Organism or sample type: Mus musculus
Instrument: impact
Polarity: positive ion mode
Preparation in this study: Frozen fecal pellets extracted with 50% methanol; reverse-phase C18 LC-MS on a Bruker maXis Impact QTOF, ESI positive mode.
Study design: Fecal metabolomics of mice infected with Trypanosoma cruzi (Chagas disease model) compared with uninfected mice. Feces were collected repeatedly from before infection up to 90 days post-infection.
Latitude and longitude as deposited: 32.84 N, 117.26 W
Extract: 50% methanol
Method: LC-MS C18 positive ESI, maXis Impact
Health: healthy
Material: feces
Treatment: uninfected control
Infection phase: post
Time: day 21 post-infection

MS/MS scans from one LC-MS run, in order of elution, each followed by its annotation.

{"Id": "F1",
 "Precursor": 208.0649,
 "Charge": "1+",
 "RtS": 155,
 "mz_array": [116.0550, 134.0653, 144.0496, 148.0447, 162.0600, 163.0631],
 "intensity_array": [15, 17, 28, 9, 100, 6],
 "ann": ["C5H10NS+ loss of C2H4O4", "C5H12NOS+ loss of C2H2O3", "C6H10NOS+ loss of CH2O2 + H2O", "C5H10NO2S+ loss of C2H4O2", "C6H12NO2S+ loss of CH2O2", ""]}
-> C7H14NO4S+; most likely C7H13NO4S as [M+H]+. No structure assigned. (p = 0.83)

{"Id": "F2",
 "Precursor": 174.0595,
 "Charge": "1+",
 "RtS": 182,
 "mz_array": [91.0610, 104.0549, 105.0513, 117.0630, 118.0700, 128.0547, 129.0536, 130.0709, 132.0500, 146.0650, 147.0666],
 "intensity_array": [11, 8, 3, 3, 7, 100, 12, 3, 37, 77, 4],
 "ann": ["", "C4H10NS+ loss of C3H2O2", "", "", "C5H12NS+ loss of C2O2", "C6H10NS+ loss of CH2O2", "", "", "C5H10NOS+ loss of C2H2O", "C6H12NOS+ loss of CO", ""]}
-> Best ion formula, uncertain: C7H12NO2S+. (p = 0.51).
Chance of each structure for C7H13NO3S [M+H-H2O]+: N-acetyl-dl-methionine, CSCCC(NC(C)=O)C(=O)O (0.21); something else (0.79)

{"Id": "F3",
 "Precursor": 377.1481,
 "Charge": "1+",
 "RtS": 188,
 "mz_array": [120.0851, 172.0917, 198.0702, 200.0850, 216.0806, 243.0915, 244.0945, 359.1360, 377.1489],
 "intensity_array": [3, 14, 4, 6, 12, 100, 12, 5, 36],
 "ann": ["", "", "", "", "C16H10N+ loss of CH11N3O6", "", "", "C17H19N4O5+ loss of H2O", "C17H21N4O6+ precursor"]}
-> [M+H]+ of C17H20N4O6: Riboflavin, Cc1cc2nc3c(=O)[nH]c(=O)nc-3n(CC(O)C(O)C(O)CO)c2cc1C. (p = 0.93).
Chance of each structure for C17H20N4O6 [M+H]+: Riboflavin, Cc1cc2nc3c(=O)[nH]c(=O)nc-3n(CC(O)C(O)C(O)CO)c2cc1C (0.93); something else (0.07)

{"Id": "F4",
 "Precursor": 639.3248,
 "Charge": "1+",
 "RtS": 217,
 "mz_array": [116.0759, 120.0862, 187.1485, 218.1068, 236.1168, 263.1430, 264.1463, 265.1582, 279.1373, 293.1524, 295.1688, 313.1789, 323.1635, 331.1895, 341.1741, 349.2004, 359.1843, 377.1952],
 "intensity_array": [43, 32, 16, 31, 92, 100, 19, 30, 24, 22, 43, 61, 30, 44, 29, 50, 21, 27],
 "ann": ["", "", "C14H19+", "", "", "", "", "", "", "C15H21N2O4+", "", "", "", "", "", "", "", ""]}
-> C30H47N4O11+; most likely C30H46N4O11 as [M+H]+. No structure assigned. (p = 0.91).
Chance of each structure for C30H46N4O11 [M+H]+: CC(C)CC(NC(=O)C(NCC(=O)C(O)C(O)C(O)CO)C(C)O)C(=O)NC(Cc1ccccc1)C(=O)N1CCCC1C(=O)O (in silico) (0.09); CCC(C)C(NC(=O)C(NCC(=O)C(O)C(O)C(O)CO)C(C)O)C(=O)NC(Cc1ccccc1)C(=O)N1CCCC1C(=O)O (in silico) (0.09); something else (0.82)

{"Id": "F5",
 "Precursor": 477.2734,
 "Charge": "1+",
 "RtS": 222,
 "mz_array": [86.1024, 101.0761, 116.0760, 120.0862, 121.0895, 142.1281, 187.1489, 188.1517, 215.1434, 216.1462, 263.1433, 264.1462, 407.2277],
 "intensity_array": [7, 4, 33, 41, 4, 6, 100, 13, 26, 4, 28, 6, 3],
 "ann": ["", "", "", "", "", "", "C14H19+", "", "C15H19O+", "", "", "", ""]}
-> C24H37N4O6+; most likely C24H36N4O6 as [M+H]+. No structure assigned. (p = 0.99).
Chance of each structure for C24H36N4O6 [M+H]+: CCC(C)C(NC(=O)C(N)C(C)O)C(=O)NC(Cc1ccccc1)C(=O)N1CCCC1C(=O)O (in silico) (0.13); CC(C)CC(NC(=O)C(N)C(C)O)C(=O)NC(Cc1ccccc1)C(=O)N1CCCC1C(=O)O (in silico) (0.08); something else (0.79)

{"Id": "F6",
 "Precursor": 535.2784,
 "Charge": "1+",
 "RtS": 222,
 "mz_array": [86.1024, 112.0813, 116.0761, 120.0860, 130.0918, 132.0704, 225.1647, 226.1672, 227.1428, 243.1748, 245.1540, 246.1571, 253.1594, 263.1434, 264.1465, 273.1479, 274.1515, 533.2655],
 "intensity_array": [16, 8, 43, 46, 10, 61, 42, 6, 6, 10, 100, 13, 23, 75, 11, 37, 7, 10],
 "ann": ["", "", "", "", "", "", "C17H21+", "", "", "C17H23O+", "C16H21O2+", "", "C18H21O+", "C19H19O+", "", "", "", ""]}
-> C26H39N4O8+; most likely C26H38N4O8 as [M+H]+. No structure assigned. (p = 0.93)

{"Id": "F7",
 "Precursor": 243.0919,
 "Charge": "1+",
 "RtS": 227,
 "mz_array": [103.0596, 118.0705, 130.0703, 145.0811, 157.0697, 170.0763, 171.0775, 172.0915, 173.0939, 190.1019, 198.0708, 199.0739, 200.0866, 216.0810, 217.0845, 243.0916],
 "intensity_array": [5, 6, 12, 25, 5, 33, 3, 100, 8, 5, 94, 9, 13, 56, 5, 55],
 "ann": ["C5H11S+ loss of C4H4N4O2", "C5H12NS+ loss of C4H3N3O2", "C6H12NS+ loss of C3H3N3O2", "C6H13N2S+ loss of C3H2N2O2", "", "C7H12N3S+ loss of C2H3NO2", "", "C7H14N3S+ loss of C2HNO2", "", "", "C8H12N3OS+ loss of CH3NO", "", "C8H14N3OS+ loss of HNCO", "C8H14N3O2S+ loss of HCN", "", "C9H15N4O2S+ precursor"]}
-> Formula only (level 4): C9H14N4O2S, [M+H]+.

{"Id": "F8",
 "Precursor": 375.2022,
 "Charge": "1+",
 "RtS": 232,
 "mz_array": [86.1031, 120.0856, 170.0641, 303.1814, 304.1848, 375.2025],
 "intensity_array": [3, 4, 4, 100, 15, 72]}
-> C16H32NaO8+; most likely C16H32O8 as [M+Na]+. No structure assigned. Class: Carboxylic acids and derivatives. (p = 0.94).
Chance of each structure for C16H32O8 [M+Na]+: CCCOCCOCCOCCOCCOCCOCCC(=O)O (0.10); CC(C)OCCOCCOCCOCCOCCOCCC(=O)O (0.08); something else (0.82)
